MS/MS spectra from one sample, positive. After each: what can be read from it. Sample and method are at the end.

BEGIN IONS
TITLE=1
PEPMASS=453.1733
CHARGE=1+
145.0987 4
153.0207 5
163.1113 4 C11H15O+
173.0950 2 C12H13O+
185.0411 6 C6H10NaO5+
203.0542 24 C8H11O6+
204.0568 4
229.1175 5 C13H18NaO2+
263.0932 4
265.0749 3
273.1096 4 C14H18NaO4+
281.1068 4
283.0841 4
289.0717 6
290.0696 2
291.1212 28
292.1238 7
307.0812 2
325.0992 4
409.1821 4 C19H30NaO8+ (loss of CO2)
453.1741 100 precursor
END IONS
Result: Ion C20H30NaO10+, likely [M+Na]+ of C20H30O10; structure open. Estimated probability 0.97. Elutes at 3.6 min.

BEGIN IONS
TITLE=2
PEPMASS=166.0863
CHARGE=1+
84.9590 9
91.0531 11 C7H7+ benzyl/tropylium
95.0483 10 C6H7O+ (loss of C3H5NO)
96.0556 6
103.0535 85 C8H7+ (loss of CH5NO2)
105.0436 13
120.0795 100 C8H10N+ phenylalanine immonium
121.0828 16
END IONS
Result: Best structure, with high confidence: Phenylalanine, NC(Cc1ccccc1)C(=O)O (C9H11NO2, [M+H]+). Class: Carboxylic acids and derivatives. Estimated probability 0.93. Elutes at 0.6 min.
Ranked candidates for C9H11NO2 [M+H]+: Phenylalanine, NC(Cc1ccccc1)C(=O)O 0.93; none of these 0.07

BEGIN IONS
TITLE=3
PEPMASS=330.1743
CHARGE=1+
69.0307 8
93.0679 8
97.0632 5 C6H9O+
104.9996 6 C3H5O2S+
105.0665 5
107.0854 13 C8H11+
109.0652 9 C7H9O+
111.0790 5 C7H11O+
119.0832 4
121.1006 33 C9H13+
122.0258 5 C3H8NO2S+
123.0827 6
123.1167 6 C9H15+
125.0954 16 C8H13O+
133.1013 6 C10H13+
135.0806 18 C9H11O+
135.1159 9 C10H15+
145.1010 10 C11H13+
147.1159 5 C11H15+
149.0963 18 C10H13O+
149.1324 7 C11H17+
153.0893 9 C9H13O2+
158.1069 5
163.1473 14 C12H19+
165.1274 8 C11H17O+
167.1068 55 C10H15O2+
168.1101 6
173.1329 55 C13H17+
174.1355 7
191.1434 100 C13H19O+
192.1484 12
197.1001 8 C11H17OS+
209.1535 26 C13H21O2+
210.1581 7
241.1257 48 C13H21O2S+ (loss of C3H7NO2)
242.1292 7
END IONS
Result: The ion is C16H28NO4S+. Estimated probability 1.00. Elutes at 2.8 min.

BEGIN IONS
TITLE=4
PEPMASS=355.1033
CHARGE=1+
135.0431 12 C8H7O2+
145.0279 11 C9H5O2+
163.0390 100 C9H7O3+
164.0422 10
END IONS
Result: Chlorogenic Acid, C16H18O9, [M+H]+, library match (level 2). SMILES Oc1cc(C=CC(=O)OC2CC(O)(C(=O)O)CC(O)C2O)ccc1O Ambiguous: Cryptochlorogenic acid (O=C(C=Cc1ccc(O)c(O)c1)OC1C(O)CC(O)(C(=O)O)CC1O) fits too. Compound class: Organooxygen compounds. Elutes at 2.0 min.

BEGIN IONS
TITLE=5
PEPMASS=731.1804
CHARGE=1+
163.0390 36 C9H7O3+
374.0752 6
377.0850 100
378.0895 19
585.1146 5 C26H26NaO14+
END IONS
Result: The ion is C32H36NaO18+. Class: Organooxygen compounds. Estimated probability 1.00. Elutes at 2.1 min.

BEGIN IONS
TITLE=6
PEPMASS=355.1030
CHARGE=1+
135.0430 11 C8H7O2+
145.0281 12 C9H5O2+
163.0391 100 C9H7O3+
164.0408 9
END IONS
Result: Level 2: Chlorogenic Acid | C16H18O9 | [M+H]+ | O=C(C=Cc1ccc(O)c(O)c1)OC1CC(O)(C(=O)O)CC(O)C1O The isomer Cryptochlorogenic acid (O=C(C=Cc1ccc(O)c(O)c1)OC1C(O)CC(O)(C(=O)O)CC1O) fits about as well. Class: Organooxygen compounds. Elutes at 2.0 min.

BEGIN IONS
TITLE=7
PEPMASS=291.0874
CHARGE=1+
119.0485 6 C8H7O+
123.0433 61 C7H7O2+
139.0385 100 C7H7O3+
140.0417 7
143.0486 5 C10H7O+
147.0438 29 C9H7O2+
161.0597 18 C10H9O2+
165.0543 9 C9H9O3+
179.0706 8 C10H11O3+
189.0550 5 C11H9O3+
207.0652 13 C11H11O4+ (loss of C4H4O2)
END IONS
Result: epicatechin, C15H14O6, [M+H]+, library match (level 2). SMILES Oc1cc(C2Oc3cc(O)cc(O)c3CC2O)ccc1O Could also be 3`,4,4`,5,7-Pentahydroxyflavan (Oc1cc(O)c2c(c1)OC(c1ccc(O)c(O)c1)CC2O). Elutes at 2.6 min.

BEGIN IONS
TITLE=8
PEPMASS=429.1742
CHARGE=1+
203.0533 22
249.1109 3
267.1216 43 C14H19O5+
268.1248 5
269.1218 3 C10H21O8+
301.0927 5 C13H17O8+
429.1745 100 precursor
END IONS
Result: Ion C18H30NaO10+, likely [M+Na]+ of C18H30O10; structure open. Estimated probability 0.98. Elutes at 3.4 min.
Ranked candidates for C18H30O10 [M+Na]+: CC(CC=CCC(C)C(CC(=O)O)OC1OC(CO)C(O)C(O)C1O)C(=O)O 0.10; none of these 0.90

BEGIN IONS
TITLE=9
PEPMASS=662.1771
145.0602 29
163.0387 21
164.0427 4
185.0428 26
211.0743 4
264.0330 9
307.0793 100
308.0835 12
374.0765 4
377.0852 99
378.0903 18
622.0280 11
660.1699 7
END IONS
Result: No confident match or formula. Elutes at 2.2 min.

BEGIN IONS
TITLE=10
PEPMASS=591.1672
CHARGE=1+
163.0387 5 C9H7O3+
185.0423 27
307.0797 100
308.0836 15
END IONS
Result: The ion is C26H32NaO14+. Estimated probability 0.96. Elutes at 2.2 min.

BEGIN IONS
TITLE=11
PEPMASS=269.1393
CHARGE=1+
79.0534 10 C6H7+
81.0646 6
83.0471 7
93.0693 6 C7H9+
97.0632 7 C6H9O+
105.0702 25 C8H9+
107.0461 13
107.0852 12 C8H11+
109.0646 6 C7H9O+
117.0684 10 C9H9+
119.0853 9 C9H11+
121.0639 12 C8H9O+
121.0972 5
130.0730 5
131.0024 36
135.1181 7
143.0849 5 C11H11+
144.0938 8
145.1007 54 C11H13+
149.0124 35
149.0914 5
151.0798 5
155.0875 5
159.0792 10 C11H11O+
159.1158 15 C12H15+
163.1117 100 C11H15O+
164.1151 8
167.0225 17
173.0979 18
177.0068 9
187.1120 12 C13H15O+ (loss of CH6O4)
188.1213 5
195.0181 8
END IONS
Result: Ion C14H21O5+, likely [M+H]+ of C14H20O5; structure open. Estimated probability 0.94. Elutes at 3.6 min.

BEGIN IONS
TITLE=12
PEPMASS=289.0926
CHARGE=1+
81.0330 11 C5H5O+
85.0267 13
97.0282 16 C5H5O2+
98.9753 7
99.0425 16 C5H7O2+
109.0273 36 C6H5O2+
110.0275 4
110.9733 5
111.0439 5 C6H7O2+
119.0186 8
120.0247 4
127.0383 100 C6H7O3+
128.0218 6
129.0303 15
130.0487 9
138.0344 6
145.0495 6 C6H9O4+
146.0253 4
153.0299 5
155.0286 13
156.0372 8
158.9971 6
161.0290 6
170.0334 6
174.9700 5
177.0081 6
189.0063 9
191.0412 11
192.0489 9
200.0462 11 C12H8O3+•
201.0520 9
202.0616 4
207.0192 5
219.0186 8
237.0276 5
239.0418 11
END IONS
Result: The ion is C12H17O8+. Estimated probability 0.99. Elutes at 0.3 min.

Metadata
Source: Malus domestica
Instrument: maXis
Material: apple cider
Method: maXis Impact HD, C18, positive
Extract: ethanol-water (9:1)
Strain: Newtown Pippin
Tags: apple cider
Accession: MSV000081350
